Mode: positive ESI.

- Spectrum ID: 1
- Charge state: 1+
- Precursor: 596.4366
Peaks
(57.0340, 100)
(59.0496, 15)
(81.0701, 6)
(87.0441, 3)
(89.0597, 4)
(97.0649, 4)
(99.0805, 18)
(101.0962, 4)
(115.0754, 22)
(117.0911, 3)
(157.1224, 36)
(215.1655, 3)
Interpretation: C30H62NO10+; most likely C30H58O10 as [M+NH4]+. No structure assigned. Class: Organooxygen compounds. Retention time: 5.4 min.
Peak assignments: 57.0340 = C3H5O+; 59.0496 = C3H7O+; 81.0701 = C6H9+; 89.0597 = C4H9O2+; 97.0649 = C6H9O+; 99.0805 = C6H11O+; 101.0962 = C6H13O+; 115.0754 = C6H11O2+; 157.1224 = C9H17O2+
Chance of each structure for C30H58O10 [M+NH4]+: 18% C=CCOCC(C)OCC(C)OCC(C)OCC(C)OCC(C)OCC(C)OCC(C)OCC(C)OCC1CO1 (in silico); 82% not listed

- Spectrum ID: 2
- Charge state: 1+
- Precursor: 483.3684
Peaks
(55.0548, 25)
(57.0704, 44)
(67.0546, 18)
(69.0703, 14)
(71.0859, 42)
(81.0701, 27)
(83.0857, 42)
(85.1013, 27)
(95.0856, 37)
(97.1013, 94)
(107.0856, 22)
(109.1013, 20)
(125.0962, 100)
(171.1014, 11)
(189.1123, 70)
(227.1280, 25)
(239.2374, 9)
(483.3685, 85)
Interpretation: Formula only (level 4): C28H50O6, [M+H]+. Retention time: 6.8 min.
Peak assignments: 55.0548 = C4H7+; 57.0704 = C4H9+; 67.0546 = C5H7+; 69.0703 = C5H9+; 71.0859 = C5H11+; 81.0701 = C6H9+; 83.0857 = C6H11+; 85.1013 = C6H13+; 95.0856 = C7H11+; 97.1013 = C7H13+; 107.0856 = C8H11+; 109.1013 = C8H13+; 125.0962 = C8H13O+; 171.1014 = C9H15O3+; 189.1123 = C9H17O4+; 227.1280 = C12H19O4+; 239.2374 = C16H31O+; 483.3685 = C28H51O6+ precursor

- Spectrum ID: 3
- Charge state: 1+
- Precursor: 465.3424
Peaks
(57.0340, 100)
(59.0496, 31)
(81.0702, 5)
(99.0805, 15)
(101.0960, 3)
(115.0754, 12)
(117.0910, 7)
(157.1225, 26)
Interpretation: The ion is C24H49O8+. Class: Organooxygen compounds. Retention time: 4.8 min.
Peak assignments: 57.0340 = C3H5O+; 59.0496 = C3H7O+; 81.0702 = C6H9+; 99.0805 = C6H11O+; 115.0754 = C6H11O2+; 117.0910 = C6H13O2+; 157.1225 = C9H17O2+

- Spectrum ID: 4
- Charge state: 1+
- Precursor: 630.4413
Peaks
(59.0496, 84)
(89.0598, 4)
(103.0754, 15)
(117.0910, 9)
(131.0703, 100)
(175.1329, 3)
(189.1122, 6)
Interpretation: C30H64NO12+; most likely C30H60O12 as [M+NH4]+. No structure assigned. Retention time: 4.5 min.
Peak assignments: 59.0496 = C3H7O+; 89.0598 = C4H9O2+; 103.0754 = C5H11O2+; 117.0910 = C6H13O2+; 131.0703 = C6H11O3+; 189.1122 = C9H17O4+
Chance of each structure for C30H60O12 [M+NH4]+: 11% CC(O)COC(C)COC(C)COC(C)COC(C)COC(C)COC(C)COC(C)COC(C)COC(C)C(=O)O (in silico); 4% CC(O)COC(C)COC(C)COC(C)COC(C)COC(C)COC(C)COC(C)COC(C)COCCC(=O)O; 85% not listed

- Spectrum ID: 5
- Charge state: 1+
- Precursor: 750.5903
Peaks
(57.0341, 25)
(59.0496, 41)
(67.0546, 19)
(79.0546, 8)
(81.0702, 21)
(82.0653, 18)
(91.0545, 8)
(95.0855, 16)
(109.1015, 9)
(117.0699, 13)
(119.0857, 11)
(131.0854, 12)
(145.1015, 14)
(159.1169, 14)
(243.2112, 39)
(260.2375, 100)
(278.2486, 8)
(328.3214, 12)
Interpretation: The ion is C44H80NO8+. Class: Sphingolipids. Retention time: 7.5 min.
Peak assignments: 57.0341 = C3H5O+; 59.0496 = C3H7O+; 67.0546 = C5H7+; 79.0546 = C6H7+; 81.0702 = C6H9+; 82.0653 = C5H8N+; 91.0545 = C7H7+; 95.0855 = C7H11+; 109.1015 = C8H13+; 117.0699 = C9H9+; 119.0857 = C9H11+; 131.0854 = C10H11+; 145.1015 = C11H13+; 159.1169 = C12H15+; 243.2112 = C18H27+; 260.2375 = C18H30N+; 278.2486 = C18H32NO+; 328.3214 = C20H42NO2+

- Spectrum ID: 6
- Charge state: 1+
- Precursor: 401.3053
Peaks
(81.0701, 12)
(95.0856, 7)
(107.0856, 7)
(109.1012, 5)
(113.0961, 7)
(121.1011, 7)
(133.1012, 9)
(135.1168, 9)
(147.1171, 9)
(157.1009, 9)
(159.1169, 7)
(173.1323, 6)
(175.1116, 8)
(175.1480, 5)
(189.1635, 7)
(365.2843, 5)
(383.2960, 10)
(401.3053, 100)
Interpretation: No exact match. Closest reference: 9-acetyl-17-hydroxy-10,14-dimethyl-20-oxahexacyclo[11.9.0.0<2,10>.0<4,9>.0<14, 19>.0<19,21>]docosane, CC(=O)C12CCCCC1CC1C3CC4OC45CC(O)CCC5(C)C3CCC12C ([M+H]+ 387.2894), shifted by +14.0157 (+CH2). 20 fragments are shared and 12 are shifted. Formula C26H40O3, [M+H]+. The link is tentative. Retention time: 5.3 min.
Peak assignments: 81.0701 = C6H9+; 95.0856 = C7H11+; 107.0856 = C8H11+; 109.1012 = C8H13+; 121.1011 = C9H13+; 133.1012 = C10H13+; 135.1168 = C10H15+; 147.1171 = C11H15+; 157.1009 = C12H13+; 159.1169 = C12H15+; 173.1323 = C13H17+; 175.1116 = C12H15O+; 175.1480 = C13H19+; 189.1635 = C14H21+; 365.2843 = C26H37O+; 383.2960 = C26H39O2+; 401.3053 = C26H41O3+ precursor

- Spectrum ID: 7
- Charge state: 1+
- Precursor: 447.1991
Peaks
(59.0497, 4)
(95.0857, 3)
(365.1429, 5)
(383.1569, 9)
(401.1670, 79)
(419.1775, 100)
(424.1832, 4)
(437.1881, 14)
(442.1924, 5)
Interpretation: No annotation. Retention time: 5.3 min.

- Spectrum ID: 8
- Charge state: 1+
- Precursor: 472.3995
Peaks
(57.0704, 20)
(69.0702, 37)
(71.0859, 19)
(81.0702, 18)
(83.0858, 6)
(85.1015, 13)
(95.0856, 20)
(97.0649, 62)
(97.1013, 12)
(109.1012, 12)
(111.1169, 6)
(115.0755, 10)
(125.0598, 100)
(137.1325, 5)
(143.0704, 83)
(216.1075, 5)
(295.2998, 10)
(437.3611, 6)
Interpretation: The ion is C27H54NO5+. Class: Fatty Acyls. Retention time: 7.5 min.
Peak assignments: 57.0704 = C4H9+; 69.0702 = C5H9+; 71.0859 = C5H11+; 81.0702 = C6H9+; 83.0858 = C6H11+; 85.1015 = C6H13+; 95.0856 = C7H11+; 97.0649 = C6H9O+; 97.1013 = C7H13+; 109.1012 = C8H13+; 111.1169 = C8H15+; 115.0755 = C6H11O2+; 125.0598 = C7H9O2+; 137.1325 = C10H17+; 143.0704 = C7H11O3+; 295.2998 = C20H39O+

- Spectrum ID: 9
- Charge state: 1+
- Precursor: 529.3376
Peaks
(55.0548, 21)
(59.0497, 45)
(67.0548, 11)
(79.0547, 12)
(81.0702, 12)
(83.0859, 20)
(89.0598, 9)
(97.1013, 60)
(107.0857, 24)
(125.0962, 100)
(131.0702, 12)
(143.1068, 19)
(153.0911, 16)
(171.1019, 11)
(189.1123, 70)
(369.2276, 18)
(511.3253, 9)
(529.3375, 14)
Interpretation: Best ion formula, uncertain: C28H49O9+. This ion alone may not settle the call. Retention time: 4.6 min.
Peak assignments: 55.0548 = C4H7+; 59.0497 = C3H7O+; 67.0548 = C5H7+; 79.0547 = C6H7+; 81.0702 = C6H9+; 83.0859 = C6H11+; 89.0598 = C4H9O2+; 97.1013 = C7H13+; 107.0857 = C8H11+; 125.0962 = C8H13O+; 131.0702 = C6H11O3+; 143.1068 = C8H15O2+; 153.0911 = C9H13O2+; 171.1019 = C9H15O3+; 189.1123 = C9H17O4+; 369.2276 = C20H33O6+; 511.3253 = C28H47O8+; 529.3375 = C28H49O9+ precursor

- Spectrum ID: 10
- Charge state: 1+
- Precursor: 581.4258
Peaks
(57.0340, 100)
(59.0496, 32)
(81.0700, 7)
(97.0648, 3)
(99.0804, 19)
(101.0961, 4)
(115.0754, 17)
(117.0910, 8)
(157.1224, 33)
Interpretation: The ion is C30H61O10+. Class: Organooxygen compounds. Retention time: 5.3 min.
Peak assignments: 57.0340 = C3H5O+; 59.0496 = C3H7O+; 81.0700 = C6H9+; 99.0804 = C6H11O+; 115.0754 = C6H11O2+; 117.0910 = C6H13O2+; 157.1224 = C9H17O2+

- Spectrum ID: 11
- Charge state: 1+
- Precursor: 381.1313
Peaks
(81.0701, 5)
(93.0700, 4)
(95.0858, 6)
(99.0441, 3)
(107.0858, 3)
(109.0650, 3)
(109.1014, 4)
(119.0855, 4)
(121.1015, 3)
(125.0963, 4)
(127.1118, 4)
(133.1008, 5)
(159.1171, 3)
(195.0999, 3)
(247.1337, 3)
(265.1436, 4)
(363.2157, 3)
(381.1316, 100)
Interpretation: Best ion formula, uncertain: C20H22NaO6+. Retention time: 4.6 min.
Peak assignments: 81.0701 = C6H9+; 93.0700 = C7H9+; 95.0858 = C7H11+; 99.0441 = C5H7O2+; 107.0858 = C8H11+; 109.0650 = C7H9O+; 109.1014 = C8H13+; 119.0855 = C9H11+; 121.1015 = C9H13+; 125.0963 = C8H13O+; 127.1118 = C8H15O+; 133.1008 = C10H13+; 159.1171 = C12H15+; 195.0999 = C9H16NaO3+; 247.1337 = C15H19O3+; 381.1316 = C20H22NaO6+ precursor

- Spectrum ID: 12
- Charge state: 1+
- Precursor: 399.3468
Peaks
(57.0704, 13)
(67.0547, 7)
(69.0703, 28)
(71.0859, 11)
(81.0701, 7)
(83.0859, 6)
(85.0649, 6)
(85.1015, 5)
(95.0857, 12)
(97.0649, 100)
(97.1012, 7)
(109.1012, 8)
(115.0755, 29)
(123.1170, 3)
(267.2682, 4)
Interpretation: C24H47O4+; most likely C24H46O4 as [M+H]+. No structure assigned. Retention time: 6.8 min.
Peak assignments: 57.0704 = C4H9+; 67.0547 = C5H7+; 69.0703 = C5H9+; 71.0859 = C5H11+; 81.0701 = C6H9+; 83.0859 = C6H11+; 85.0649 = C5H9O+; 85.1015 = C6H13+; 95.0857 = C7H11+; 97.0649 = C6H9O+; 97.1012 = C7H13+; 109.1012 = C8H13+; 115.0755 = C6H11O2+

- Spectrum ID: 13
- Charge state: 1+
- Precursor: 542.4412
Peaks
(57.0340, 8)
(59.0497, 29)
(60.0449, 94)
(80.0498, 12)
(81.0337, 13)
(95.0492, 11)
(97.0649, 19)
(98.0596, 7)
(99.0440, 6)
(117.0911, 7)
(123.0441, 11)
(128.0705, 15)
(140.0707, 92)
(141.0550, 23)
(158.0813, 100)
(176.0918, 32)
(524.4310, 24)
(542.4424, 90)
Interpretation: Best ion formula, uncertain: C31H60NO6+. Retention time: 7.0 min.
Peak assignments: 57.0340 = C3H5O+; 59.0497 = C3H7O+; 60.0449 = C2H6NO+; 80.0498 = C5H6N+; 81.0337 = C5H5O+; 95.0492 = C6H7O+; 97.0649 = C6H9O+; 98.0596 = C5H8NO+; 99.0440 = C5H7O2+; 117.0911 = C6H13O2+; 123.0441 = C7H7O2+; 128.0705 = C6H10NO2+; 140.0707 = C7H10NO2+; 141.0550 = C7H9O3+; 158.0813 = C7H12NO3+; 176.0918 = C7H14NO4+; 524.4310 = C31H58NO5+; 542.4424 = C31H60NO6+ precursor

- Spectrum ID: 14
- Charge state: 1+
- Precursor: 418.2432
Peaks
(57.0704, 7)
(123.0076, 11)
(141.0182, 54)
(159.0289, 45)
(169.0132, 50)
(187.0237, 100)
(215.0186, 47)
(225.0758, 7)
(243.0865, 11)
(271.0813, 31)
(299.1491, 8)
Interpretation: C20H36NO8+; most likely C20H32O8 as [M+NH4]+. No structure assigned. Class: Carboxylic acids and derivatives. Retention time: 5.6 min.
Peak assignments: 57.0704 = C4H9+; 141.0182 = C6H5O4+; 159.0289 = C6H7O5+; 169.0132 = C7H5O5+; 187.0237 = C7H7O6+; 215.0186 = C8H7O7+; 225.0758 = C11H13O5+; 243.0865 = C11H15O6+; 299.1491 = C15H23O6+

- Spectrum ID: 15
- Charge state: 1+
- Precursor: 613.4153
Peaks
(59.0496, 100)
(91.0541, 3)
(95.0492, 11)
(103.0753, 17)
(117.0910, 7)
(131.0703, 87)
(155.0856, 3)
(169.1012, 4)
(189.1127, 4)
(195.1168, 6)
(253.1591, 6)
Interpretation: The ion is C30H61O12+. Retention time: 4.5 min.
Peak assignments: 59.0496 = C3H7O+; 95.0492 = C6H7O+; 103.0753 = C5H11O2+; 117.0910 = C6H13O2+; 131.0703 = C6H11O3+; 195.1168 = C15H15+; 253.1591 = C18H21O+

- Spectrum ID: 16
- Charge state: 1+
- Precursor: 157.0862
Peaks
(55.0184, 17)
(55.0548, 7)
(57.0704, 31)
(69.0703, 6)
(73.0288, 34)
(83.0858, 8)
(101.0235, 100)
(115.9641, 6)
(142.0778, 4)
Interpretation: The ion is C8H13O3+. Retention time: 5.1 min.
Peak assignments: 55.0184 = C3H3O+; 55.0548 = C4H7+; 57.0704 = C4H9+; 69.0703 = C5H9+; 73.0288 = C3H5O2+; 83.0858 = C6H11+; 101.0235 = C4H5O3+

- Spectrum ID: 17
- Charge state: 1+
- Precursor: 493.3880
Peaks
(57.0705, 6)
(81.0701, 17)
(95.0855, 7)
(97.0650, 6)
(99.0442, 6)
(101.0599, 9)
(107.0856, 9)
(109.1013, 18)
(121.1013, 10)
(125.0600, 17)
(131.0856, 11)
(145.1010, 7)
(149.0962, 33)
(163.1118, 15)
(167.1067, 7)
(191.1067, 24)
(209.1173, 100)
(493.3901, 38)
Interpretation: Best ion formula, uncertain: C30H53O5+. This ion alone may not settle the call. Retention time: 7.3 min.
Peak assignments: 57.0705 = C4H9+; 81.0701 = C6H9+; 95.0855 = C7H11+; 97.0650 = C6H9O+; 99.0442 = C5H7O2+; 101.0599 = C5H9O2+; 107.0856 = C8H11+; 109.1013 = C8H13+; 121.1013 = C9H13+; 125.0600 = C7H9O2+; 131.0856 = C10H11+; 145.1010 = C11H13+; 149.0962 = C10H13O+; 163.1118 = C11H15O+; 167.1067 = C10H15O2+; 191.1067 = C12H15O2+; 209.1173 = C12H17O3+; 493.3901 = C30H53O5+ precursor

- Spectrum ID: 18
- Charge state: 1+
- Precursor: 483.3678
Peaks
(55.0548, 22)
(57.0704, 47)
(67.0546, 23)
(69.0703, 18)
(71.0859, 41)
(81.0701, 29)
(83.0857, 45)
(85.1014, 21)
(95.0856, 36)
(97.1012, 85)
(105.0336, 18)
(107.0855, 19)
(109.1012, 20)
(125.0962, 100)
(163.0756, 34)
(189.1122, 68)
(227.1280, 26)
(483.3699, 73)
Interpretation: Formula only (level 4): C28H50O6, [M+H]+. Retention time: 5.4 min.
Peak assignments: 55.0548 = C4H7+; 57.0704 = C4H9+; 67.0546 = C5H7+; 69.0703 = C5H9+; 71.0859 = C5H11+; 81.0701 = C6H9+; 83.0857 = C6H11+; 85.1014 = C6H13+; 95.0856 = C7H11+; 97.1012 = C7H13+; 105.0336 = C7H5O+; 107.0855 = C8H11+; 109.1012 = C8H13+; 125.0962 = C8H13O+; 163.0756 = C10H11O2+; 189.1122 = C9H17O4+; 227.1280 = C12H19O4+; 483.3699 = C28H51O6+ precursor

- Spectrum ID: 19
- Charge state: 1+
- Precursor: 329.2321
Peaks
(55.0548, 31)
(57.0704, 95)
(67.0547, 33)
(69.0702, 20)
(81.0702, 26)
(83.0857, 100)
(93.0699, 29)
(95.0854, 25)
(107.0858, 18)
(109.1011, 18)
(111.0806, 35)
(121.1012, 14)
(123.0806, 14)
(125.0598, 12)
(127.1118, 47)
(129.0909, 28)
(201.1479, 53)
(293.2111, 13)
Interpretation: Best ion formula, uncertain: C18H33O5+. Retention time: 4.7 min.
Peak assignments: 55.0548 = C4H7+; 57.0704 = C4H9+; 67.0547 = C5H7+; 69.0702 = C5H9+; 81.0702 = C6H9+; 83.0857 = C6H11+; 93.0699 = C7H9+; 95.0854 = C7H11+; 107.0858 = C8H11+; 109.1011 = C8H13+; 111.0806 = C7H11O+; 121.1012 = C9H13+; 123.0806 = C8H11O+; 125.0598 = C7H9O2+; 127.1118 = C8H15O+; 129.0909 = C7H13O2+; 201.1479 = C11H21O3+; 293.2111 = C18H29O3+

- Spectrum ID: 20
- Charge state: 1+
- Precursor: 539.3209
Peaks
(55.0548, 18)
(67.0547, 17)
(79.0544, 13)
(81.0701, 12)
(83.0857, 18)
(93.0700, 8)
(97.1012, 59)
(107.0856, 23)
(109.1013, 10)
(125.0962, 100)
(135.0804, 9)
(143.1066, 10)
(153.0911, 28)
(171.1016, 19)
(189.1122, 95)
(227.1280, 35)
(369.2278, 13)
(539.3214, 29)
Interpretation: Best ion formula, uncertain: C29H47O9+. This ion alone may not settle the call. Retention time: 4.6 min.
Peak assignments: 55.0548 = C4H7+; 67.0547 = C5H7+; 79.0544 = C6H7+; 81.0701 = C6H9+; 83.0857 = C6H11+; 93.0700 = C7H9+; 97.1012 = C7H13+; 107.0856 = C8H11+; 109.1013 = C8H13+; 125.0962 = C8H13O+; 135.0804 = C9H11O+; 143.1066 = C8H15O2+; 153.0911 = C9H13O2+; 171.1016 = C9H15O3+; 189.1122 = C9H17O4+; 227.1280 = C12H19O4+; 369.2278 = C20H33O6+; 539.3214 = C29H47O9+ precursor

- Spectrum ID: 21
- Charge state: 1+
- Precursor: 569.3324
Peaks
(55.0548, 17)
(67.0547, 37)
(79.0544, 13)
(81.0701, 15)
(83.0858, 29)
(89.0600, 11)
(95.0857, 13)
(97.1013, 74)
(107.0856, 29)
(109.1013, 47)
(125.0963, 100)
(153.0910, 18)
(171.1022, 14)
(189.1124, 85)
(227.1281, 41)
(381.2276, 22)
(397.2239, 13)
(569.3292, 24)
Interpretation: Formula only (level 4): ion C30H49O10+; adduct uncertain. Retention time: 5.0 min.
Peak assignments: 55.0548 = C4H7+; 67.0547 = C5H7+; 79.0544 = C6H7+; 81.0701 = C6H9+; 83.0858 = C6H11+; 89.0600 = C4H9O2+; 95.0857 = C7H11+; 97.1013 = C7H13+; 107.0856 = C8H11+; 109.1013 = C8H13+; 125.0963 = C8H13O+; 153.0910 = C9H13O2+; 171.1022 = C9H15O3+; 189.1124 = C9H17O4+; 227.1281 = C12H19O4+; 381.2276 = C21H33O6+; 569.3292 = C30H49O10+ precursor

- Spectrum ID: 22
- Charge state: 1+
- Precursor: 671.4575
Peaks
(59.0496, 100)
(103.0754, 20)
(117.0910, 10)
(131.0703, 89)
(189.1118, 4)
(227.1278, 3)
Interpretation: The ion is C33H67O13+. This ion alone may not settle the call. Retention time: 4.7 min.
Peak assignments: 59.0496 = C3H7O+; 103.0754 = C5H11O2+; 117.0910 = C6H13O2+; 131.0703 = C6H11O3+

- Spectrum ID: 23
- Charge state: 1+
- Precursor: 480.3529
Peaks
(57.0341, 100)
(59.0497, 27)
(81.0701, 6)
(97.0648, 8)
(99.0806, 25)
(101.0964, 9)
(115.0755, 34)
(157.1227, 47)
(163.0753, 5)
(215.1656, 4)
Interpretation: C24H50NO8+; most likely C24H46O8 as [M+NH4]+. No structure assigned. Retention time: 4.9 min.
Peak assignments: 57.0341 = C3H5O+; 59.0497 = C3H7O+; 81.0701 = C6H9+; 97.0648 = C6H9O+; 99.0806 = C6H11O+; 101.0964 = C6H13O+; 115.0755 = C6H11O2+; 157.1227 = C9H17O2+; 163.0753 = C10H11O2+

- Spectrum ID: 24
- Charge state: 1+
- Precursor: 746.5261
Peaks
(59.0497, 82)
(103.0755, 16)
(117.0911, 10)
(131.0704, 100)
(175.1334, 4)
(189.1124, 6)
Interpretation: C36H76NO14+; most likely C36H72O14 as [M+NH4]+. No structure assigned. Class: Organooxygen compounds. Retention time: 5.0 min.
Peak assignments: 59.0497 = C3H7O+; 103.0755 = C5H11O2+; 117.0911 = C6H13O2+; 131.0704 = C6H11O3+; 189.1124 = C9H17O4+
Chance of each structure for C36H72O14 [M+NH4]+: 16% CC(O)COC(C)COC(C)COC(C)COC(C)COC(C)COC(C)COC(C)COC(C)COC(C)COC(C)COCCC(=O)O; 84% not listed

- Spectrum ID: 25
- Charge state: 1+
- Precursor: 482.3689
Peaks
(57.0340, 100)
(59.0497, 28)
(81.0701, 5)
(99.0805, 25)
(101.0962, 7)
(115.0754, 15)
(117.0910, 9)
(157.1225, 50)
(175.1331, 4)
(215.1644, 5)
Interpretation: C24H52NO8+; most likely C24H48O8 as [M+NH4]+. No structure assigned. Class: Organooxygen compounds. Retention time: 4.8 min.
Peak assignments: 57.0340 = C3H5O+; 59.0497 = C3H7O+; 81.0701 = C6H9+; 99.0805 = C6H11O+; 101.0962 = C6H13O+; 115.0754 = C6H11O2+; 117.0910 = C6H13O2+; 157.1225 = C9H17O2+; 215.1644 = C12H23O3+
Chance of each structure for C24H48O8 [M+NH4]+: 22% C=CCOCC(C)OCC(C)OCC(C)OCC(C)OCC(C)OCC(C)OCC(C)O (in silico); 78% not listed

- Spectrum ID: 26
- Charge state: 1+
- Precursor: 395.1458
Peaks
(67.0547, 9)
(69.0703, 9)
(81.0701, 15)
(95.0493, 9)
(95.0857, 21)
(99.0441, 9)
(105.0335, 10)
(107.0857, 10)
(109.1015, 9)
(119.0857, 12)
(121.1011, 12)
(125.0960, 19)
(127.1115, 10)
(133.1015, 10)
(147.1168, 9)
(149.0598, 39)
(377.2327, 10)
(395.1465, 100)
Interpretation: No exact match. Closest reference: 3-Heptanone, 7-(3,4-dihydroxyphenyl)-5-hydroxy-1-(4-hydroxyphenyl)-, O=C(CCc1ccc(O)cc1)CC(O)CCc1ccc(O)c(O)c1 ([M+Na]+ 353.1359), shifted by +42.0106 (+C2H2O). 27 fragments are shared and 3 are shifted. Likely C21H24O6, observed as [M+Na]+. The scaffold is a hypothesis. Retention time: 4.8 min.
Peak assignments: 67.0547 = C5H7+; 69.0703 = C5H9+; 81.0701 = C6H9+; 95.0493 = C6H7O+; 95.0857 = C7H11+; 99.0441 = C5H7O2+; 107.0857 = C8H11+; 109.1015 = C8H13+; 119.0857 = C9H11+; 121.1011 = C9H13+; 125.0960 = C8H13O+; 133.1015 = C10H13+; 147.1168 = C11H15+; 149.0598 = C9H9O2+; 395.1465 = C21H24NaO6+ precursor

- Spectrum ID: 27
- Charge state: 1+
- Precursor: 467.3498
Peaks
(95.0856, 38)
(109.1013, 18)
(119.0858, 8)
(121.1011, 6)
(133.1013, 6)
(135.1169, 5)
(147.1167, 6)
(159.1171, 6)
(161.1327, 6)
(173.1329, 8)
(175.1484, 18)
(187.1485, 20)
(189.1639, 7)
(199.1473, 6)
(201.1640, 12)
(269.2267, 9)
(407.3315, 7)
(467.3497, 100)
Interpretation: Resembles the [M+H-H2O]+ spectrum of Trametenolic acid (CC(C)=CCCC(C(=O)O)C1CCC2(C)C3=C(CCC12C)C1(C)CCC(O)C(C)(C)C1CC3, m/z 439.3571); the precursor differs by +CO. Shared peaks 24, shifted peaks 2. That gives C31H47O3+. Treat the relationship as a lead only. Retention time: 6.9 min.
Peak assignments: 95.0856 = C7H11+; 109.1013 = C8H13+; 119.0858 = C9H11+; 121.1011 = C9H13+; 133.1013 = C10H13+; 135.1169 = C10H15+; 147.1167 = C11H15+; 159.1171 = C12H15+; 161.1327 = C12H17+; 173.1329 = C13H17+; 175.1484 = C13H19+; 187.1485 = C14H19+; 189.1639 = C14H21+; 199.1473 = C15H19+; 201.1640 = C15H21+; 467.3497 = C31H47O3+ precursor

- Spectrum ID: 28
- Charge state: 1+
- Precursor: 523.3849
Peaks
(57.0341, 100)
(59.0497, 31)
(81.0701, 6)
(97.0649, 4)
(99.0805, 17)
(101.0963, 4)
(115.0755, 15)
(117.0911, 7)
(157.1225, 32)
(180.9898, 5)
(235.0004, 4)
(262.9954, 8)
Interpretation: The ion is C27H55O9+. Class: Organooxygen compounds. Retention time: 5.0 min.
Peak assignments: 57.0341 = C3H5O+; 59.0497 = C3H7O+; 81.0701 = C6H9+; 99.0805 = C6H11O+; 115.0755 = C6H11O2+; 117.0911 = C6H13O2+; 157.1225 = C9H17O2+

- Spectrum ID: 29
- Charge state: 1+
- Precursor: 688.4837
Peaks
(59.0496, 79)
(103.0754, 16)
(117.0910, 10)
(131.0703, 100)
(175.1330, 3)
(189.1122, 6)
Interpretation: C33H70NO13+; most likely C33H66O13 as [M+NH4]+. No structure assigned. Class: Organooxygen compounds. Retention time: 4.7 min.
Peak assignments: 59.0496 = C3H7O+; 103.0754 = C5H11O2+; 117.0910 = C6H13O2+; 131.0703 = C6H11O3+; 189.1122 = C9H17O4+
Chance of each structure for C33H66O13 [M+NH4]+: 10% CC(O)COC(C)COC(C)COC(C)COC(C)COC(C)COC(C)COC(C)COC(C)COC(C)COC(C)C(=O)O (in silico); 8% CC(O)COC(C)COC(C)COC(C)COC(C)COC(C)COC(C)COC(C)COC(C)COC(C)COCCC(=O)O; 82% not listed

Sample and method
Mass spectrometer: Q Exactive
Run details: run type: blank
Data set: Bacteriophage
